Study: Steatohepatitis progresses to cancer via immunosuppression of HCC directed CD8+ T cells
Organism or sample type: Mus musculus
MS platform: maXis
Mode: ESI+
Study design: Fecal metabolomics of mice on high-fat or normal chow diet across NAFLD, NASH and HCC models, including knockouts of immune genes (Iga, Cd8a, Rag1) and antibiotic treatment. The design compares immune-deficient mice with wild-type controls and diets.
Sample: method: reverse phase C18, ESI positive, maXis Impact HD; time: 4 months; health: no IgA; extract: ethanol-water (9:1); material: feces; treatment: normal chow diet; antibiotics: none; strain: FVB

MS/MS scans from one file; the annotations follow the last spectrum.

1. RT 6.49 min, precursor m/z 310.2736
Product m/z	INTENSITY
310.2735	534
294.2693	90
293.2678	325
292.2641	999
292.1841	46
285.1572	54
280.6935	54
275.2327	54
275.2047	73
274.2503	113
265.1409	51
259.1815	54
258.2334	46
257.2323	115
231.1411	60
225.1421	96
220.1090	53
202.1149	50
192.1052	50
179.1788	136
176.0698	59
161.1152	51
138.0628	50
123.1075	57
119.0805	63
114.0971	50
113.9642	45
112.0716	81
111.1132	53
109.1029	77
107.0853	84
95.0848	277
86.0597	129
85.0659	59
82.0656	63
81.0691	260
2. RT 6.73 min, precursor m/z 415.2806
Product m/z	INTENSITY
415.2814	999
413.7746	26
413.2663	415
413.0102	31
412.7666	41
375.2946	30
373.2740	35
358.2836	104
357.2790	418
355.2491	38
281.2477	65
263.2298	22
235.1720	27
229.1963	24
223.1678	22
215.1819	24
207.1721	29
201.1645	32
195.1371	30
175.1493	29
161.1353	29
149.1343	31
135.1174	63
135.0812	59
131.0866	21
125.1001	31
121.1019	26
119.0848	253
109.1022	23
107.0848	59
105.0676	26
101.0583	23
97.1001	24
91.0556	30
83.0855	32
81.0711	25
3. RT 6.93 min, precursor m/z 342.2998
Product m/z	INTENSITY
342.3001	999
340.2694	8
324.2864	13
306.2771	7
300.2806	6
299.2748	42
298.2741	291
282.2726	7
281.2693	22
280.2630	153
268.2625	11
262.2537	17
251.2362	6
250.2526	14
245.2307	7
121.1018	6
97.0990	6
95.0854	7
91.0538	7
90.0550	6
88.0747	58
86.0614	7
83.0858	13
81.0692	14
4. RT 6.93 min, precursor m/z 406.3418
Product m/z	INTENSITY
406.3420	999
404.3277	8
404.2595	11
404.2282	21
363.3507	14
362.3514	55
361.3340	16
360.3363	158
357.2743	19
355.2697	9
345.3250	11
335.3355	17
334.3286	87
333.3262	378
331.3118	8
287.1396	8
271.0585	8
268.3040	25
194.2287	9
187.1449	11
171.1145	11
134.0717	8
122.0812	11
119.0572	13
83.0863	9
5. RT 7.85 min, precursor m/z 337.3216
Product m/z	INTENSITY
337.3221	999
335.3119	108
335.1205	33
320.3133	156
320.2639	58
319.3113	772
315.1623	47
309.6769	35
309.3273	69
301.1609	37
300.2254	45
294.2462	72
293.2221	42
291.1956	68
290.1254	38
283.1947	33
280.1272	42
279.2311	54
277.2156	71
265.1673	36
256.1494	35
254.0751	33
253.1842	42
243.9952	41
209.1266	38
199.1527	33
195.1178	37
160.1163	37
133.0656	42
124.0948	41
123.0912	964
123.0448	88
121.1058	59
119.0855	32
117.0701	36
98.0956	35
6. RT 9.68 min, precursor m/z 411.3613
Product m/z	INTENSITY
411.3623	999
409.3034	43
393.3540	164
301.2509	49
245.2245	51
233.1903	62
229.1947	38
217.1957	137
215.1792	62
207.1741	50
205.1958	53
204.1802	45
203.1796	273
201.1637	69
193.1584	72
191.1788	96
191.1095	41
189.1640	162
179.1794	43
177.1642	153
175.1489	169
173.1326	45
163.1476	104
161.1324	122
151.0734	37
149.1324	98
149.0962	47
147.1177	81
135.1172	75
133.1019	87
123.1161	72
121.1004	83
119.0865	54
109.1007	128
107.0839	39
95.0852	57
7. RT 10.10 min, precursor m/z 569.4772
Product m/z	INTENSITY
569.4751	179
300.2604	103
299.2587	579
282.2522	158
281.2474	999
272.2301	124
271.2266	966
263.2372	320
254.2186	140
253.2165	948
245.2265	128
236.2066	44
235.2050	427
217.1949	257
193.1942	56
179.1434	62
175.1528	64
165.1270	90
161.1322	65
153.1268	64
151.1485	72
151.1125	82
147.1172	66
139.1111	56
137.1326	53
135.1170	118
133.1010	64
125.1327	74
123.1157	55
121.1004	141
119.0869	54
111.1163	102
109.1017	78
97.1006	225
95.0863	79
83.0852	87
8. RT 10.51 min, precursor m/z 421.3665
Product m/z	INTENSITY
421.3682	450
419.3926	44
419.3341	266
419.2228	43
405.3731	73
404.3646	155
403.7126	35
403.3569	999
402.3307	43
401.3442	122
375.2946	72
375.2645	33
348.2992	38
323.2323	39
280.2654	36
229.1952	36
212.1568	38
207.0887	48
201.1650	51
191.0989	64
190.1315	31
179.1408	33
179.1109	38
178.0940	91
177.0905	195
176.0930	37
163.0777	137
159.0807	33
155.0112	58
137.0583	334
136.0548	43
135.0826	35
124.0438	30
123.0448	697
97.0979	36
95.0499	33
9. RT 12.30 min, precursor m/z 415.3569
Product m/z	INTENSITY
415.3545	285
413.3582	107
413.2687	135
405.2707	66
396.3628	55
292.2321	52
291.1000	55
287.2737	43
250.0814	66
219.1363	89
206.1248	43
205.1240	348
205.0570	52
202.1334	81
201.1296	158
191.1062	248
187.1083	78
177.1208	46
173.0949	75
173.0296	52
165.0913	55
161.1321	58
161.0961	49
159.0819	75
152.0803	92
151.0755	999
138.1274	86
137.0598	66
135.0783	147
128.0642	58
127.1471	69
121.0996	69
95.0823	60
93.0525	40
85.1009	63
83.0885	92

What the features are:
1 (310.2736): Ion formula C19H36NO2+; adduct and structure open. Estimated probability 0.99.
Peak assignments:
m/z 310.2735 C19H36NO2+ precursor
m/z 292.2641 C19H34NO+
m/z 179.1788 C13H23+
m/z 107.0853 C8H11+
m/z 95.0848 C7H11+
m/z 86.0597 C4H8NO+
m/z 82.0656 C5H8N+
m/z 81.0691 C6H9+
2 (415.2806): Ion formula C24H40NaO4+; adduct and structure open. Possibly formed in the source.
Peak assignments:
m/z 415.2814 C24H40NaO4+ precursor
m/z 373.2740 C24H37O3+
m/z 357.2790 C24H37O2+
m/z 281.2477 C18H33O2+
m/z 223.1678 C12H24NaO2+
m/z 207.1721 C12H24NaO+
m/z 201.1645 C15H21+
m/z 195.1371 C12H19O2+
m/z 135.1174 C10H15+
m/z 135.0812 C9H11O+
m/z 121.1019 C9H13+
m/z 119.0848 C9H11+
m/z 107.0848 C8H11+
m/z 83.0855 C6H11+
3 (342.2998): Likely formula C20H39NO3 ([M+H]+, ion C20H40NO3+). Estimated probability 0.86.
Peak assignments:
m/z 342.3001 C20H40NO3+ precursor
m/z 298.2741 C18H36NO2+
m/z 280.2630 C18H34NO+
m/z 262.2537 C18H32N+
m/z 250.2526 C17H32N+
m/z 88.0747 C4H10NO+
m/z 83.0858 C6H11+
m/z 81.0692 C6H9+
Ranked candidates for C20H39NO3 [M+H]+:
4-(2-aminoethyl)-2-(1-hydroxyethyl)hexadec-9-enoic acid, CCCCCCC=CCCCCC(CCN)CC(C(=O)O)C(C)O 7%
CCCCCCC=CCCCC(CCC(C(=O)O)C(C)O)CNC 5%
not listed 88%
4 (406.3418): Likely formula C24H43N3O2 ([M+H]+, ion C24H44N3O2+). Estimated probability 0.96.
Peak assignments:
m/z 406.3420 C24H44N3O2+ precursor
m/z 362.3514 C23H44N3+
m/z 360.3363 C23H42N3+
m/z 333.3262 C22H41N2+
5 (337.3216): Ion formula C21H41N2O+; adduct and structure open.
Peak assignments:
m/z 337.3221 C21H41N2O+ precursor
m/z 319.3113 C21H39N2+
m/z 309.3273 C20H41N2+
m/z 133.0656 C9H9O+
m/z 123.0912 C7H11N2+
6 (411.3613): Ion formula C29H47O+; adduct and structure open. Estimated probability 1.00.
Peak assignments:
m/z 411.3623 C29H47O+ precursor
m/z 233.1903 C16H25O+
m/z 229.1947 C17H25+
m/z 217.1957 C16H25+
m/z 215.1792 C16H23+
m/z 207.1741 C14H23O+
m/z 205.1958 C15H25+
m/z 203.1796 C15H23+
m/z 201.1637 C15H21+
m/z 193.1584 C13H21O+
m/z 191.1788 C14H23+
m/z 189.1640 C14H21+
m/z 179.1794 C13H23+
m/z 177.1642 C13H21+
m/z 175.1489 C13H19+
m/z 173.1326 C13H17+
m/z 163.1476 C12H19+
m/z 161.1324 C12H17+
m/z 149.1324 C11H17+
m/z 149.0962 C10H13O+
m/z 147.1177 C11H15+
m/z 135.1172 C10H15+
m/z 133.1019 C10H13+
m/z 123.1161 C9H15+
m/z 121.1004 C9H13+
m/z 119.0865 C9H11+
m/z 109.1007 C8H13+
m/z 95.0852 C7H11+
7 (569.4772): Tentative composition C34H65O6+. Estimated probability 0.69.
Peak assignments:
m/z 569.4751 C34H65O6+ precursor
m/z 299.2587 C18H35O3+
m/z 281.2474 C18H33O2+
m/z 271.2266 C16H31O3+
m/z 263.2372 C18H31O+
m/z 253.2165 C16H29O2+
m/z 245.2265 C18H29+
m/z 235.2050 C16H27O+
m/z 217.1949 C16H25+
m/z 193.1942 C14H25+
m/z 179.1434 C12H19O+
m/z 165.1270 C11H17O+
m/z 161.1322 C12H17+
m/z 153.1268 C10H17O+
m/z 151.1485 C11H19+
m/z 151.1125 C10H15O+
m/z 147.1172 C11H15+
m/z 139.1111 C9H15O+
m/z 137.1326 C10H17+
m/z 135.1170 C10H15+
m/z 133.1010 C10H13+
m/z 125.1327 C9H17+
m/z 121.1004 C9H13+
m/z 111.1163 C8H15+
m/z 109.1017 C8H13+
m/z 97.1006 C7H13+
m/z 95.0863 C7H11+
m/z 83.0852 C6H11+
8 (421.3665): Likely formula C27H48O3 ([M+H]+, ion C27H49O3+).
Peak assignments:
m/z 421.3682 C27H49O3+ precursor
m/z 404.3646 C27H48O2+•
m/z 403.3569 C27H47O2+
m/z 177.0905 C11H13O2+
m/z 123.0448 C7H7O2+
9 (415.3569): Ion formula C28H47O2+; adduct and structure open. Estimated probability 0.91.
Peak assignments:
m/z 415.3545 C28H47O2+ precursor
m/z 287.2737 C21H35+
m/z 191.1062 C12H15O2+
m/z 165.0913 C10H13O2+
m/z 161.1321 C12H17+
m/z 161.0961 C11H13O+
m/z 151.0755 C9H11O2+
m/z 137.0598 C8H9O2+
m/z 127.1471 C9H19+
m/z 85.1009 C6H13+
Ranked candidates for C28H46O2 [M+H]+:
CC(C)=CCCC(C)CCCC(C)CCCC1(C)CCc2cc(O)c(C)c(C)c2O1 10%
CC(=CCCC(C)CCCC1(C)CCc2cc(O)c(C)c(C)c2O1)CCCC(C)C 8%
CC(=CCCC1(C)CCc2cc(O)c(C)c(C)c2O1)CCCC(C)CCCC(C)C 8%
dehydro-gamma-tocopherol, Cc1c(O)cc2c(c1C)OC(C)(CCCC(C)CCCC(C)CCCC(C)C)C=C2 7%
CC(=CCCC(C)CCCC1(C)CCc2c(C)c(O)cc(C)c2O1)CCCC(C)C 6%
not listed 61%
